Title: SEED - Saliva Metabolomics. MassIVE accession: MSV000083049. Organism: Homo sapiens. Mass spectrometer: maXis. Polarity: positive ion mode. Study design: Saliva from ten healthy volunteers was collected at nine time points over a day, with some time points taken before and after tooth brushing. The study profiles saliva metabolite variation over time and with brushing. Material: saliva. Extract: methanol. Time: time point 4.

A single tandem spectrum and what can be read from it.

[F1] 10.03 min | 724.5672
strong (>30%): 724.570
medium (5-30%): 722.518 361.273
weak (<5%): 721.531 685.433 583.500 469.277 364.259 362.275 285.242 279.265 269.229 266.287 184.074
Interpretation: [M+Na]+ of HexCer 34:0;O2, C40H79NO8. Another ion of the same compound would help confirm this.
Peaks: 266.287 C18H36N+; 269.229 C20H29+; 279.265 C17H36NaO+; 285.242 C17H33O3+; 469.277 C23H42NaO8+; 724.570 C40H79NNaO8+ (precursor)
